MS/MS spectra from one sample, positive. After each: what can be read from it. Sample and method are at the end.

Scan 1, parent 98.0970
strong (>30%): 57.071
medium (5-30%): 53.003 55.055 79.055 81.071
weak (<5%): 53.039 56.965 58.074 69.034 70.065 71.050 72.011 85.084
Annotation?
Ion formula C6H12N+; adduct and structure open. It comes off at 352 s.
Peak assignments: m/z 81.071 C6H9+ (loss of NH3); m/z 57.071 C4H9+ (loss of C2H3N); m/z 55.055 C4H7+ (loss of C2H5N)

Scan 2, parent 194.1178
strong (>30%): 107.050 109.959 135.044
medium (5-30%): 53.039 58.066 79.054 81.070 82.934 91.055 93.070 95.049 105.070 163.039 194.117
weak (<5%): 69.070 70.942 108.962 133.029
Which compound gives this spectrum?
Ion formula C11H16NO2+; adduct and structure open. It comes off at 353 s.
Peak assignments: m/z 194.117 C11H16NO2+ (precursor); m/z 135.044 C8H7O2+ (loss of C3H9N); m/z 107.050 C7H7O+ (loss of C4H9NO); m/z 105.070 C8H9+ (loss of C3H7NO2); m/z 95.049 C6H7O+ (loss of C5H9NO); m/z 93.070 C7H9+ (loss of C4H7NO2); m/z 91.055 C7H7+ (loss of C4H9NO2); m/z 81.070 C6H9+ (loss of C5H7NO2); m/z 79.054 C6H7+ (loss of C5H9NO2); m/z 69.070 C5H9+ (loss of C6H7NO2); m/z 53.039 C4H5+ (loss of C7H11NO2)

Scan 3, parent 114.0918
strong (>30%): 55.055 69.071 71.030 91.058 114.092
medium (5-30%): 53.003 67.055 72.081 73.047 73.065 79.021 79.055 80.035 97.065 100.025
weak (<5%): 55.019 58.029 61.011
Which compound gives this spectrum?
Ion formula C6H12NO+; adduct and structure open. It comes off at 356 s.
Peak assignments: m/z 114.092 C6H12NO+ (precursor); m/z 97.065 C6H9O+ (loss of NH3); m/z 79.055 C6H7+ (loss of H2O + NH3); m/z 73.065 C4H9O+ (loss of C2H3N); m/z 72.081 C4H10N+ (loss of C2H2O); m/z 69.071 C5H9+ (loss of CH3NO); m/z 67.055 C5H7+ (loss of CH5NO); m/z 58.029 C2H4NO+ (loss of C4H8); m/z 55.055 C4H7+ (loss of C2H5NO); m/z 55.019 C3H3O+ (loss of C3H9N); m/z 53.003 C3HO+ (loss of C3H11N)

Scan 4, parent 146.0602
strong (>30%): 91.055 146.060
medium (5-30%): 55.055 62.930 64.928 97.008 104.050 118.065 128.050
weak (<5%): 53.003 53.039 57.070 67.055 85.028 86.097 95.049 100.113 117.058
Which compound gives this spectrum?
Ion formula C9H8NO+; adduct and structure open. It comes off at 360 s.
Peak assignments: m/z 146.060 C9H8NO+ (precursor); m/z 128.050 C9H6N+ (loss of H2O); m/z 118.065 C8H8N+ (loss of CO); m/z 117.058 C8H7N+•; m/z 104.050 C7H6N+ (loss of C2H2O); m/z 91.055 C7H7+ (loss of C2HNO); m/z 53.039 C4H5+ (loss of C5H3NO); m/z 53.003 C3HO+ (loss of C6H7N)

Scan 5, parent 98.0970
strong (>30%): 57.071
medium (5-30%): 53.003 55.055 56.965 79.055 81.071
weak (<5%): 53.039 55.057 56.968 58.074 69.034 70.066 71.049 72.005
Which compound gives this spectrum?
Ion formula C6H12N+; adduct and structure open. It comes off at 363 s.
Peak assignments: m/z 81.071 C6H9+ (loss of NH3); m/z 57.071 C4H9+ (loss of C2H3N); m/z 55.055 C4H7+ (loss of C2H5N)

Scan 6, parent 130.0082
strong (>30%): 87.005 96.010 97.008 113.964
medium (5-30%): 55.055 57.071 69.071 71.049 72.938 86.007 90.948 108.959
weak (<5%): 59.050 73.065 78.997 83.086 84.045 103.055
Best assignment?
Unassigned. It comes off at 368 s.

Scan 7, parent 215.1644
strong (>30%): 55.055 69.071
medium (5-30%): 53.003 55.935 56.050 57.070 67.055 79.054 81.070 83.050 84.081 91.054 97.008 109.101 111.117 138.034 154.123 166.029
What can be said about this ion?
Ion formula C12H23O3+; adduct and structure open. It comes off at 371 s.
Peak assignments: m/z 111.117 C8H15+ (loss of C4H8O3); m/z 109.101 C8H13+ (loss of C4H10O3); m/z 91.054 C7H7+ (loss of C5H16O3); m/z 83.050 C5H7O+ (loss of C7H16O2); m/z 81.070 C6H9+ (loss of C6H14O3); m/z 79.054 C6H7+ (loss of C6H16O3); m/z 69.071 C5H9+ (loss of C7H14O3); m/z 67.055 C5H7+ (loss of C7H16O3); m/z 57.070 C4H9+ (loss of C8H14O3); m/z 55.055 C4H7+ (loss of C8H16O3); m/z 53.003 C3HO+ (loss of C9H22O2)

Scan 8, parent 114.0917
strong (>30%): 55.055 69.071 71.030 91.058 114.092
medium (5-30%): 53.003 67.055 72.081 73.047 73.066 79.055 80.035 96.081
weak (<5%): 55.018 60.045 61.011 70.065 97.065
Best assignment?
Ion formula C6H12NO+; adduct and structure open. It comes off at 378 s.
Peak assignments: m/z 114.092 C6H12NO+ (precursor); m/z 97.065 C6H9O+ (loss of NH3); m/z 96.081 C6H10N+ (loss of H2O); m/z 79.055 C6H7+ (loss of H2O + NH3); m/z 73.066 C4H9O+ (loss of C2H3N); m/z 72.081 C4H10N+ (loss of C2H2O); m/z 70.065 C4H8N+ (loss of C2H4O); m/z 69.071 C5H9+ (loss of CH3NO); m/z 67.055 C5H7+ (loss of CH5NO); m/z 60.045 C2H6NO+ (loss of C4H6); m/z 55.055 C4H7+ (loss of C2H5NO); m/z 55.018 C3H3O+ (loss of C3H9N); m/z 53.003 C3HO+ (loss of C3H11N)

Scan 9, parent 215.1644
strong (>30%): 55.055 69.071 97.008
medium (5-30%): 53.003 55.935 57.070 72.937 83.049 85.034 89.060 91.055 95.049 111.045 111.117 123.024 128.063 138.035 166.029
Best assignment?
Ion formula C12H23O3+; adduct and structure open. It comes off at 382 s.
Peak assignments: m/z 111.117 C8H15+ (loss of C4H8O3); m/z 111.045 C6H7O2+ (loss of C6H16O); m/z 95.049 C6H7O+ (loss of C6H16O2); m/z 91.055 C7H7+ (loss of C5H16O3); m/z 83.049 C5H7O+ (loss of C7H16O2); m/z 69.071 C5H9+ (loss of C7H14O3); m/z 57.070 C4H9+ (loss of C8H14O3); m/z 55.055 C4H7+ (loss of C8H16O3); m/z 53.003 C3HO+ (loss of C9H22O2)

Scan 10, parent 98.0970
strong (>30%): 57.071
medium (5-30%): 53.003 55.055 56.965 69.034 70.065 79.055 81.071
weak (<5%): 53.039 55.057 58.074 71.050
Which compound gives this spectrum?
Ion formula C6H12N+; adduct and structure open. It comes off at 385 s.
Peak assignments: m/z 81.071 C6H9+ (loss of NH3); m/z 70.065 C4H8N+ (loss of C2H4); m/z 57.071 C4H9+ (loss of C2H3N); m/z 55.055 C4H7+ (loss of C2H5N); m/z 53.039 C4H5+ (loss of C2H7N)

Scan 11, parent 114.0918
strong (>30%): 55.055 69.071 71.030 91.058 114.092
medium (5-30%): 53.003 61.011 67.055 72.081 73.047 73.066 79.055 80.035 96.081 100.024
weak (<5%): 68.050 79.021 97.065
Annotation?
Ion formula C6H12NO+; adduct and structure open. It comes off at 389 s.
Peak assignments: m/z 114.092 C6H12NO+ (precursor); m/z 97.065 C6H9O+ (loss of NH3); m/z 96.081 C6H10N+ (loss of H2O); m/z 79.055 C6H7+ (loss of H2O + NH3); m/z 73.066 C4H9O+ (loss of C2H3N); m/z 72.081 C4H10N+ (loss of C2H2O); m/z 69.071 C5H9+ (loss of CH3NO); m/z 68.050 C4H6N+ (loss of C2H6O); m/z 67.055 C5H7+ (loss of CH5NO); m/z 55.055 C4H7+ (loss of C2H5NO); m/z 53.003 C3HO+ (loss of C3H11N)

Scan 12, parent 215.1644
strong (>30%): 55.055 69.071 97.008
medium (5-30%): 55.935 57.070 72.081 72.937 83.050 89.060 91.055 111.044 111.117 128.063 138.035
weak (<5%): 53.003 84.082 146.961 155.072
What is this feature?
Ion formula C12H23O3+; adduct and structure open. It comes off at 394 s.
Peak assignments: m/z 111.117 C8H15+ (loss of C4H8O3); m/z 111.044 C6H7O2+ (loss of C6H16O); m/z 91.055 C7H7+ (loss of C5H16O3); m/z 83.050 C5H7O+ (loss of C7H16O2); m/z 69.071 C5H9+ (loss of C7H14O3); m/z 57.070 C4H9+ (loss of C8H14O3); m/z 55.055 C4H7+ (loss of C8H16O3); m/z 53.003 C3HO+ (loss of C9H22O2)

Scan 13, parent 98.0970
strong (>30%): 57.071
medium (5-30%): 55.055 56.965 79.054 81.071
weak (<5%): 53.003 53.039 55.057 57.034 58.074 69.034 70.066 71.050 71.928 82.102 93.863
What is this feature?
Ion formula C6H12N+; adduct and structure open. It comes off at 396 s.
Peak assignments: m/z 81.071 C6H9+ (loss of NH3); m/z 57.071 C4H9+ (loss of C2H3N); m/z 55.055 C4H7+ (loss of C2H5N)

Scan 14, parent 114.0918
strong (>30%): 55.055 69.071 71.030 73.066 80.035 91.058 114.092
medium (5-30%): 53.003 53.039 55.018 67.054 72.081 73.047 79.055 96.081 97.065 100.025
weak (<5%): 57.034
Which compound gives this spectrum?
Ion formula C6H12NO+; adduct and structure open. It comes off at 400 s.
Peak assignments: m/z 114.092 C6H12NO+ (precursor); m/z 97.065 C6H9O+ (loss of NH3); m/z 96.081 C6H10N+ (loss of H2O); m/z 79.055 C6H7+ (loss of H2O + NH3); m/z 73.066 C4H9O+ (loss of C2H3N); m/z 72.081 C4H10N+ (loss of C2H2O); m/z 69.071 C5H9+ (loss of CH3NO); m/z 67.054 C5H7+ (loss of CH5NO); m/z 57.034 C3H5O+ (loss of C3H7N); m/z 55.055 C4H7+ (loss of C2H5NO); m/z 55.018 C3H3O+ (loss of C3H9N); m/z 53.039 C4H5+ (loss of C2H7NO); m/z 53.003 C3HO+ (loss of C3H11N)

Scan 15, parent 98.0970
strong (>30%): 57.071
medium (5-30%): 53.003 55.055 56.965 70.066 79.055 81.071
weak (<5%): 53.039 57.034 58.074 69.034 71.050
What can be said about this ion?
Ion formula C6H12N+; adduct and structure open. It comes off at 409 s.
Peak assignments: m/z 81.071 C6H9+ (loss of NH3); m/z 70.066 C4H8N+ (loss of C2H4); m/z 57.071 C4H9+ (loss of C2H3N); m/z 55.055 C4H7+ (loss of C2H5N)

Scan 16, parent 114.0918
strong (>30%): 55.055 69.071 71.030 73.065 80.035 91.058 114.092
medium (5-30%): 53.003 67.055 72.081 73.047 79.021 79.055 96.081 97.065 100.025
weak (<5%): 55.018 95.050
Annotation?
Ion formula C6H12NO+; adduct and structure open. It comes off at 410 s.
Peak assignments: m/z 114.092 C6H12NO+ (precursor); m/z 97.065 C6H9O+ (loss of NH3); m/z 96.081 C6H10N+ (loss of H2O); m/z 79.055 C6H7+ (loss of H2O + NH3); m/z 73.065 C4H9O+ (loss of C2H3N); m/z 72.081 C4H10N+ (loss of C2H2O); m/z 69.071 C5H9+ (loss of CH3NO); m/z 67.055 C5H7+ (loss of CH5NO); m/z 55.055 C4H7+ (loss of C2H5NO); m/z 55.018 C3H3O+ (loss of C3H9N); m/z 53.003 C3HO+ (loss of C3H11N)

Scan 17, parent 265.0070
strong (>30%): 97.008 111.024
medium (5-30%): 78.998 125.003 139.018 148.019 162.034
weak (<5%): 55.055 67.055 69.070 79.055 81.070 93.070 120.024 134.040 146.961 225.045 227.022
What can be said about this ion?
No annotation. It comes off at 414 s.

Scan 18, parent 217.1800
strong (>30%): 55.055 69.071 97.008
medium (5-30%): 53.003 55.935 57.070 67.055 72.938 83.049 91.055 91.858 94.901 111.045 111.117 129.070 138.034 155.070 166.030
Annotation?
Ion C12H25O3+, likely [M+H]+ of C12H24O3; structure open. It comes off at 415 s.
Peak assignments: m/z 111.117 C8H15+ (loss of C4H10O3); m/z 91.055 C7H7+ (loss of C5H18O3); m/z 83.049 C5H7O+ (loss of C7H18O2); m/z 69.071 C5H9+ (loss of C7H16O3); m/z 67.055 C5H7+ (loss of C7H18O3); m/z 57.070 C4H9+ (loss of C8H16O3); m/z 55.055 C4H7+ (loss of C8H18O3); m/z 53.003 C3HO+ (loss of C9H24O2)
Candidates for C12H24O3 [M+H]+, with the chance of each: CC(C)C(=O)OCC(C)(C)C(O)C(C)C, p=0.07; (1-hydroxy-2,2,4-trimethylpentan-3-yl) 2-methylpropanoate, CC(C)C(=O)OC(C(C)C)C(C)(C)CO, p=0.04; other, p=0.89

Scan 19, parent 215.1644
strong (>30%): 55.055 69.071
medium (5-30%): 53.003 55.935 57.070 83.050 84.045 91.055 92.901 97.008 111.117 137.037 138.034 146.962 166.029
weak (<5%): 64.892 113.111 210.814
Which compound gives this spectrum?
Ion formula C12H23O3+; adduct and structure open. It comes off at 426 s.
Peak assignments: m/z 111.117 C8H15+ (loss of C4H8O3); m/z 91.055 C7H7+ (loss of C5H16O3); m/z 83.050 C5H7O+ (loss of C7H16O2); m/z 69.071 C5H9+ (loss of C7H14O3); m/z 57.070 C4H9+ (loss of C8H14O3); m/z 55.055 C4H7+ (loss of C8H16O3); m/z 53.003 C3HO+ (loss of C9H22O2)

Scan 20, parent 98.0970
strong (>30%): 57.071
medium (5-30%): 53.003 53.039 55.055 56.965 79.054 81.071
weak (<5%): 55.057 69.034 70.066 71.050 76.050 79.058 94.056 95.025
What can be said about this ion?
Ion formula C6H12N+; adduct and structure open. It comes off at 434 s.
Peak assignments: m/z 81.071 C6H9+ (loss of NH3); m/z 57.071 C4H9+ (loss of C2H3N); m/z 55.055 C4H7+ (loss of C2H5N); m/z 53.039 C4H5+ (loss of C2H7N)

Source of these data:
MS platform: Thermo-Fisher Q-Orbitrap MS/MS
Study design: Non-targeted UHPLC-Q-Exactive screening of pyrrolizidine alkaloids in Chinese medicinal plants. Runs are plant extracts.
Preparation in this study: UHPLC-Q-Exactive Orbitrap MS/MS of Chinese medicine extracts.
Title: B metadata-massive datasets upload-2021-11-1
Accession: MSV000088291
